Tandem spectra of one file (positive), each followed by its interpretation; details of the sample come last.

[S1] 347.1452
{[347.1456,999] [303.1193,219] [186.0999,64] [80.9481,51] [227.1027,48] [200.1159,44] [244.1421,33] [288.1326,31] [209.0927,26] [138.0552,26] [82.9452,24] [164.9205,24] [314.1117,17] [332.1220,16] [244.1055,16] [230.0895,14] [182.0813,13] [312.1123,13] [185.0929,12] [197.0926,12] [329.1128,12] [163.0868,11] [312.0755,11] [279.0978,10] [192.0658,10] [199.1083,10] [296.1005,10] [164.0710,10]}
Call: Formula C14H22N2O8, ion [M+H]+. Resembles Porphyra-334 (COC1=C(NC(C(=O)O)C(C)O)CC(O)(CO)CC1=NCC(=O)O) but not peak for peak; possibly an isomer. Class: Organic acids and derivatives > Carboxylic acids and derivatives. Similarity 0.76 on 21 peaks. RT 0.8 min.
Assigned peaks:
347.1456 C14H23N2O8+ (precursor)
303.1193 C12H19N2O7+ (loss of C2H4O)
288.1326 C12H20N2O6+•
227.1027 C10H15N2O4+
209.0927 C10H13N2O3+
199.1083 C9H15N2O3+
197.0926 C9H13N2O3+
185.0929 C8H13N2O3+
182.0813 C9H12NO3+
163.0868 C9H11N2O+

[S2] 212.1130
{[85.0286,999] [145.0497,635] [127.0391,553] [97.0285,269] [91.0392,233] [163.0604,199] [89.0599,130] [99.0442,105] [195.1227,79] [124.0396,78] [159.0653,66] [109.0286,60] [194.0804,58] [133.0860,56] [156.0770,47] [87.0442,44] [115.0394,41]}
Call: Ion C7H18NO6+, likely [M+NH4]+ of C7H14O6; structure open. Likely class: Organooxygen compounds. (p = 0.97). RT 0.8 min.
Chance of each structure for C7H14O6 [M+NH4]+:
Methyl beta-galactoside, COC1OC(CO)C(O)C(O)C1O, p=0.50
1-(5-hydroxy-4-methoxy-1,3-dioxan-2-yl)ethane-1,2-diol, COC1OC(C(O)CO)OCC1O, p=0.11
something else, p=0.39
Assigned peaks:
163.0604 C6H11O5+ (loss of CH7NO)
159.0653 C7H11O4+ (loss of 2 H2O + NH3)
145.0497 C6H9O4+ (loss of CH9NO2)
133.0860 C6H13O3+ (loss of CH5NO3)
127.0391 C6H7O3+ (loss of CH11NO3)
115.0394 C5H7O3+ (loss of C2H11NO3)
109.0286 C6H5O2+
99.0442 C5H7O2+
97.0285 C5H5O2+
91.0392 C3H7O3+
89.0599 C4H9O2+
87.0442 C4H7O2+
85.0286 C4H5O2+

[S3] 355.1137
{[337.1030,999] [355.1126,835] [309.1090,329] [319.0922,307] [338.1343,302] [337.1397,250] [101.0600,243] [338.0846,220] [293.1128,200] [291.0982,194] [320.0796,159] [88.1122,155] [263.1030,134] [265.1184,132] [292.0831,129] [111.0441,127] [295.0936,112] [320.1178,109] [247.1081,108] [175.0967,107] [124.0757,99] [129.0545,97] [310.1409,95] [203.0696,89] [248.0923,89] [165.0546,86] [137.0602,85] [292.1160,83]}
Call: Ion C15H19N2O8+, likely [M+H]+ of C15H18N2O8; structure open. (p = 0.84). RT 1.1 min.
Assigned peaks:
355.1126 C15H19N2O8+ (precursor)
337.1030 C15H17N2O7+ (loss of H2O)
319.0922 C15H15N2O6+ (loss of 2 H2O)
309.1090 C14H17N2O6+ (loss of CH2O2)
295.0936 C13H15N2O6+ (loss of C2H4O2)
293.1128 C14H17N2O5+ (loss of CH2O3)
291.0982 C14H15N2O5+ (loss of CH2O2 + H2O)
265.1184 C13H17N2O4+ (loss of C2H2O4)
263.1030 C13H15N2O4+ (loss of C2H4O4)
248.0923 C13H14NO4+
247.1081 C13H15N2O3+
203.0696 C12H11O3+
175.0967 C8H15O4+
165.0546 C9H9O3+
137.0602 C8H9O2+
129.0545 C6H9O3+
124.0757 C7H10NO+
111.0441 C6H7O2+
101.0600 C5H9O2+
88.1122 C5H14N+

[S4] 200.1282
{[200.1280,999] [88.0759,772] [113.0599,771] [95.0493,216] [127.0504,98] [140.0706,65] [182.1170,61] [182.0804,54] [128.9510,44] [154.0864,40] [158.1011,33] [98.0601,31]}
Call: The ion is C10H18NO3+. (p = 1.00). RT 1.1 min.
Assigned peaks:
200.1280 C10H18NO3+ (precursor)
182.1170 C10H16NO2+ (loss of H2O)
154.0864 C8H12NO2+ (loss of C2H6O)
140.0706 C7H10NO2+ (loss of C3H8O)
113.0599 C6H9O2+ (loss of C4H9NO)
98.0601 C5H8NO+
95.0493 C6H7O+
88.0759 C4H10NO+

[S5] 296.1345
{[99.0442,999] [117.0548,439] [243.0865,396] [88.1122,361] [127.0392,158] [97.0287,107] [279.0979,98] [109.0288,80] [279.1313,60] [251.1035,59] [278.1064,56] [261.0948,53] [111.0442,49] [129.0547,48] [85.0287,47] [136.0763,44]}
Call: The ion is C11H22NO8+. (p = 0.99). RT 1.2 min.
Assigned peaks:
243.0865 C11H15O6+ (loss of 2 H2O + NH3)
129.0547 C6H9O3+
127.0392 C6H7O3+
117.0548 C5H9O3+
111.0442 C6H7O2+
109.0288 C6H5O2+
99.0442 C5H7O2+
97.0287 C5H5O2+
85.0287 C4H5O2+

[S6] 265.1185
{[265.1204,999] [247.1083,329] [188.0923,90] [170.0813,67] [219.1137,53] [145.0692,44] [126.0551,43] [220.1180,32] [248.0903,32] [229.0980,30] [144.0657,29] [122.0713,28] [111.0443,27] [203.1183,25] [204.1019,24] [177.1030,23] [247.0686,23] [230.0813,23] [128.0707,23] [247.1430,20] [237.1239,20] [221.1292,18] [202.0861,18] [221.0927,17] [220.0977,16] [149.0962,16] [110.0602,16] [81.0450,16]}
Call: Not annotated. RT 1.4 min.

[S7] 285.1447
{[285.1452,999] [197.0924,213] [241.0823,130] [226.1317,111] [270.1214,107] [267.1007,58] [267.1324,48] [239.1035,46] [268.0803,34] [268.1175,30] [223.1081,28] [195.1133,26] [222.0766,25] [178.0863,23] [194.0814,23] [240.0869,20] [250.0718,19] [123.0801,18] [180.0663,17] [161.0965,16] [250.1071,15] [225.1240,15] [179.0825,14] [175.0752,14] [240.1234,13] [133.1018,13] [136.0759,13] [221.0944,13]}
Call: The ion is C13H21N2O5+. Likely class: Carboxylic acids and derivatives. (p = 1.00). RT 1.4 min.
Assigned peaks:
285.1452 C13H21N2O5+ (precursor)
270.1214 C12H18N2O5+•
268.1175 C13H18NO5+ (loss of NH3)
250.1071 C13H16NO4+ (loss of H2O + NH3)
241.0823 C10H13N2O5+ (loss of C3H8)
240.1234 C12H18NO4+ (loss of CH3NO)
240.0869 C11H14NO5+ (loss of C2H7N)
239.1035 C11H15N2O4+ (loss of C2H6O)
226.1317 C11H18N2O3+•
225.1240 C11H17N2O3+ (loss of C2H4O2)
223.1081 C11H15N2O3+ (loss of C2H6O2)
222.0766 C11H12NO4+ (loss of C2H9NO)
197.0924 C9H13N2O3+ (loss of C4H8O2)
195.1133 C10H15N2O2+ (loss of C3H6O3)
194.0814 C10H12NO3+ (loss of C3H9NO2)
180.0663 C9H10NO3+
179.0825 C9H11N2O2+
178.0863 C10H12NO2+
175.0752 C11H11O2+
161.0965 C11H13O+
136.0759 C8H10NO+
133.1018 C10H13+
123.0801 C8H11O+

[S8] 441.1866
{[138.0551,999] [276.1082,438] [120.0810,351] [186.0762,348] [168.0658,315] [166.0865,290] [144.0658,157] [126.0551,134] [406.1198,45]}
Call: Ion C20H29N2O9+, likely [M+H]+ of C20H28N2O9; structure open. (p = 1.00). RT 1.5 min.
Assigned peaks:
276.1082 C11H18NO7+
186.0762 C8H12NO4+
168.0658 C8H10NO3+
166.0865 C9H12NO2+
144.0658 C6H10NO3+
138.0551 C7H8NO2+
126.0551 C6H8NO2+
120.0810 C8H10N+

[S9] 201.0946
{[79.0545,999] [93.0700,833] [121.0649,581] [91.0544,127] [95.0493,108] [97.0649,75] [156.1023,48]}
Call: The ion is C10H17O2S+. (p = 0.99). RT 1.8 min.
Assigned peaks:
121.0649 C8H9O+ (loss of C2H8OS)
97.0649 C6H9O+
95.0493 C6H7O+
93.0700 C7H9+
91.0544 C7H7+
79.0545 C6H7+

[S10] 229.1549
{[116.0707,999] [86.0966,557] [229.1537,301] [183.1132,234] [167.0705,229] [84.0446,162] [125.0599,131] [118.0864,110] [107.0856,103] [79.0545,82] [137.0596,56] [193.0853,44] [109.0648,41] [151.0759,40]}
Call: Ion C11H21N2O3+, likely [M+H]+ of C11H20N2O3; structure open. Likely class: Carboxylic acids and derivatives. (p = 0.92). RT 2.2 min.
Chance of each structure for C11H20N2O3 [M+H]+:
H-Ile-Pro-OH, CCC(C)C(N)C(=O)N1CCCC1C(=O)O, p=0.19
Leucylproline, CC(C)CC(N)C(=O)N1CCCC1C(=O)O, p=0.10
something else, p=0.71
Assigned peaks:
229.1537 C11H21N2O3+ (precursor)
183.1132 C9H15N2O2+ (loss of C2H6O)
151.0759 C9H11O2+ (loss of C2H10N2O)
137.0596 C8H9O2+ (loss of C3H12N2O)
125.0599 C7H9O2+
118.0864 C5H12NO2+
116.0707 C5H10NO2+
109.0648 C7H9O+
107.0856 C8H11+
86.0966 C5H12N+
84.0446 C4H6NO+
79.0545 C6H7+

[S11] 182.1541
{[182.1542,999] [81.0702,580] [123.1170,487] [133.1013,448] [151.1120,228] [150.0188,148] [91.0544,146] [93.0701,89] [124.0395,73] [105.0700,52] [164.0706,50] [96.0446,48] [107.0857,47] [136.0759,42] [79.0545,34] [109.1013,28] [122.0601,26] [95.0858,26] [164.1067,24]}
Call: The ion is C11H20NO+. (p = 1.00). RT 2.3 min.
Assigned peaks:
182.1542 C11H20NO+ (precursor)
151.1120 C10H15O+ (loss of CH5N)
133.1013 C10H13+ (loss of CH7NO)
123.1170 C9H15+ (loss of C2H5NO)
109.1013 C8H13+ (loss of C3H7NO)
107.0857 C8H11+ (loss of C3H9NO)
105.0700 C8H9+ (loss of C3H11NO)
96.0446 C5H6NO+ (loss of C6H14)
95.0858 C7H11+ (loss of C4H9NO)
93.0701 C7H9+ (loss of C4H11NO)
91.0544 C7H7+ (loss of C4H13NO)
81.0702 C6H9+
79.0545 C6H7+

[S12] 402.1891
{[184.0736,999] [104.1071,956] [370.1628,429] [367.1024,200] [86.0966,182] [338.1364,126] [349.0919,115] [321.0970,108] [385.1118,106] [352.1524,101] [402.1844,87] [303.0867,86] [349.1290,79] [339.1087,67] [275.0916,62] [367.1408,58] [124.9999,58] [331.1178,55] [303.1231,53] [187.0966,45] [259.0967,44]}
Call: Ion C15H33NO9P+, likely [M+H]+ of C15H32NO9P; structure open. (p = 0.90). RT 2.5 min.
Assigned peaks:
370.1628 C14H29NO8P+ (loss of CH4O)
352.1524 C14H27NO7P+ (loss of CH6O2)
338.1364 C13H25NO7P+ (loss of C2H8O2)
187.0966 C9H15O4+
184.0736 C5H15NO4P+
124.9999 C2H6O4P+
104.1071 C5H14NO+
86.0966 C5H12N+

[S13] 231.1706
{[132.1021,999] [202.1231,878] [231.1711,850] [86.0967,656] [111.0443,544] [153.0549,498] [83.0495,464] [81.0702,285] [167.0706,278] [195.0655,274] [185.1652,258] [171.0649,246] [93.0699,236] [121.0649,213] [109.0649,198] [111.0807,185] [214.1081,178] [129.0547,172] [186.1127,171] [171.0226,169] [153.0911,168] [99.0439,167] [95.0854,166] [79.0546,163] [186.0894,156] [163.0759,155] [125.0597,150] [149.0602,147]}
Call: Ion C11H23N2O3+, likely [M+H]+ of C11H22N2O3; structure open. Likely class: Carboxylic acids and derivatives. (p = 0.96). RT 2.6 min.
Assigned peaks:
231.1711 C11H23N2O3+ (precursor)
186.1127 C9H16NO3+ (loss of C2H7N)
185.1652 C10H21N2O+ (loss of CH2O2)
153.0911 C9H13O2+ (loss of C2H10N2O)
132.1021 C6H14NO2+ (loss of C5H9NO)
129.0547 C6H9O3+
125.0597 C7H9O2+
121.0649 C8H9O+
111.0807 C7H11O+
111.0443 C6H7O2+
109.0649 C7H9O+
99.0439 C5H7O2+
95.0854 C7H11+
93.0699 C7H9+
86.0967 C5H12N+
83.0495 C5H7O+
81.0702 C6H9+
79.0546 C6H7+

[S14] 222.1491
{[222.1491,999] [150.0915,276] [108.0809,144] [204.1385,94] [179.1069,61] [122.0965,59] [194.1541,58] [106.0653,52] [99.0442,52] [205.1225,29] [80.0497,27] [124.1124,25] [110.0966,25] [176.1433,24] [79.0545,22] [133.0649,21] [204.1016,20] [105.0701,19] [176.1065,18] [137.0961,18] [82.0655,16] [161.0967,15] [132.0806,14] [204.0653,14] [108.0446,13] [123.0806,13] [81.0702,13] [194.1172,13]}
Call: The ion is C13H20NO2+. (p = 1.00). RT 3.3 min.
Assigned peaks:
222.1491 C13H20NO2+ (precursor)
205.1225 C13H17O2+ (loss of NH3)
204.1385 C13H18NO+ (loss of H2O)
194.1541 C12H20NO+ (loss of CO)
194.1172 C11H16NO2+ (loss of C2H4)
179.1069 C11H15O2+ (loss of C2H5N)
176.1433 C12H18N+ (loss of CH2O2)
176.1065 C11H14NO+ (loss of C2H6O)
161.0967 C11H13O+ (loss of C2H7NO)
150.0915 C9H12NO+ (loss of C4H8O)
137.0961 C9H13O+ (loss of C4H7NO)
133.0649 C9H9O+ (loss of C4H11NO)
132.0806 C9H10N+ (loss of C4H10O2)
124.1124 C8H14N+ (loss of C5H6O2)
123.0806 C8H11O+ (loss of C5H9NO)
122.0965 C8H12N+
110.0966 C7H12N+
108.0809 C7H10N+
108.0446 C6H6NO+
106.0653 C7H8N+
105.0701 C8H9+
99.0442 C5H7O2+
82.0655 C5H8N+
81.0702 C6H9+
80.0497 C5H6N+
79.0545 C6H7+

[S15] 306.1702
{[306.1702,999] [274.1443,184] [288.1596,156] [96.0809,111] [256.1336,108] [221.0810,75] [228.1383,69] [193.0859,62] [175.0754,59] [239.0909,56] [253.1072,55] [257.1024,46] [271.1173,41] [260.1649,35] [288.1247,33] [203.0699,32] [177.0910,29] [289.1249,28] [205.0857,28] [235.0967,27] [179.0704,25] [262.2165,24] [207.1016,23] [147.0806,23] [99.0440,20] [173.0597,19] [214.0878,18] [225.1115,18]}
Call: Ion C17H24NO4+, likely [M+H]+ of C17H23NO4; structure open. (p = 0.85). RT 3.5 min.
Assigned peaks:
306.1702 C17H24NO4+ (precursor)
288.1596 C17H22NO3+ (loss of H2O)
274.1443 C16H20NO3+ (loss of CH4O)
260.1649 C16H22NO2+ (loss of CH2O2)
256.1336 C16H18NO2+ (loss of CH6O2)
235.0967 C13H15O4+ (loss of C4H9N)
228.1383 C15H18NO+ (loss of C2H6O3)
225.1115 C12H17O4+ (loss of C5H7N)
221.0810 C12H13O4+ (loss of C5H11N)
207.1016 C12H15O3+ (loss of C5H9NO)
205.0857 C12H13O3+
203.0699 C12H11O3+
193.0859 C11H13O3+
179.0704 C10H11O3+
177.0910 C11H13O2+
175.0754 C11H11O2+
173.0597 C11H9O2+
147.0806 C10H11O+
99.0440 C5H7O2+
96.0809 C6H10N+

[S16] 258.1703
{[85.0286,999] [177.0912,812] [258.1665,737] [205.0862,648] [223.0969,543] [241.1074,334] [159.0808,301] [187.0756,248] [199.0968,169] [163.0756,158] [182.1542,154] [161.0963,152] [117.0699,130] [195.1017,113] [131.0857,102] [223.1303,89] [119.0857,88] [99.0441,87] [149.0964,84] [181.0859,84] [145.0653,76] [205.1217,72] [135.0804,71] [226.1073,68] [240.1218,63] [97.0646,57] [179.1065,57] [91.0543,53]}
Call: [M+H]+ of CAR 6:1, C13H23NO4 (rule-based lipid annotation). RT 3.5 min.
Assigned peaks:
205.1217 C13H17O2+ (loss of 2 H2O + NH3)
199.0968 C10H15O4+ (loss of C3H9N)
195.1017 C11H15O3+ (loss of C2H9NO)
182.1542 C11H20NO+ (loss of C2H4O3)
181.0859 C10H13O3+ (loss of C3H11NO)
179.1065 C11H15O2+ (loss of C2H9NO2)
177.0912 C11H13O2+ (loss of C2H11NO2)
163.0756 C10H11O2+ (loss of C3H13NO2)
161.0963 C11H13O+ (loss of C2H11NO3)
159.0808 C11H11O+ (loss of C2H13NO3)
149.0964 C10H13O+
145.0653 C10H9O+
135.0804 C9H11O+
131.0857 C10H11+
119.0857 C9H11+
117.0699 C9H9+
99.0441 C5H7O2+
97.0646 C6H9O+
91.0543 C7H7+
85.0286 C4H5O2+

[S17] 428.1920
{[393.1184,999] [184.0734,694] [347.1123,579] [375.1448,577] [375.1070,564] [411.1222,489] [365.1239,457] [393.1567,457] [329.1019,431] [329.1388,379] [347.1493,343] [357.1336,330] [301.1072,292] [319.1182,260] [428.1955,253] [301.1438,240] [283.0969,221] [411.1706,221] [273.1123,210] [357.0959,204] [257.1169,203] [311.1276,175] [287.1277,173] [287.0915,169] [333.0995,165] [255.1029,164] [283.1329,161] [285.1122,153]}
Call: Not annotated. RT 3.6 min.

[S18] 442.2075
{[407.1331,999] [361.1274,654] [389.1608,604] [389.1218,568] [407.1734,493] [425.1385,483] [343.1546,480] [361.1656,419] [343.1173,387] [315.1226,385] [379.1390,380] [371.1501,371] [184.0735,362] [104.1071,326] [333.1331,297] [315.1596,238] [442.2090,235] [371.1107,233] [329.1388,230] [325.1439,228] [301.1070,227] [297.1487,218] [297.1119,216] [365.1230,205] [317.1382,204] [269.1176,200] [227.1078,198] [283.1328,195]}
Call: Unknown. RT 4.5 min.

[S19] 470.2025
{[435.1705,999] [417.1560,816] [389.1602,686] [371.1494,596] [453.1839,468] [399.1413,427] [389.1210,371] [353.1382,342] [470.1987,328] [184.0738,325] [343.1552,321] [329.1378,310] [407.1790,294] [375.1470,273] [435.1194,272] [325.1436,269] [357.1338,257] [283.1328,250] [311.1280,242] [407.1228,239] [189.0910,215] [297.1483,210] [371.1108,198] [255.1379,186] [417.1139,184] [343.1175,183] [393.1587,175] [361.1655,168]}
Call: No confident match or formula. RT 4.6 min.

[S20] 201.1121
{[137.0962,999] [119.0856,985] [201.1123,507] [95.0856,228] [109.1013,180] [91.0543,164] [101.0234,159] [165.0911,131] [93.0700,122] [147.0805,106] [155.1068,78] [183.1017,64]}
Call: The ion is C10H17O4+. (p = 1.00). RT 4.9 min.
Assigned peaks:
201.1123 C10H17O4+ (precursor)
183.1017 C10H15O3+ (loss of H2O)
165.0911 C10H13O2+ (loss of 2 H2O)
155.1068 C9H15O2+ (loss of CH2O2)
147.0805 C10H11O+ (loss of 3 H2O)
137.0962 C9H13O+ (loss of CH2O2 + H2O)
119.0856 C9H11+ (loss of CH6O4)
109.1013 C8H13+ (loss of C2H4O4)
101.0234 C4H5O3+
95.0856 C7H11+
93.0700 C7H9+
91.0543 C7H7+

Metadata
Source given for the study: Ocean Environmental Samples
MS platform: Q Exactive
This injection: method: Q Exactive
Project: 220420 EcoHABMBARI0421 EnvMetabOrbi
Accession: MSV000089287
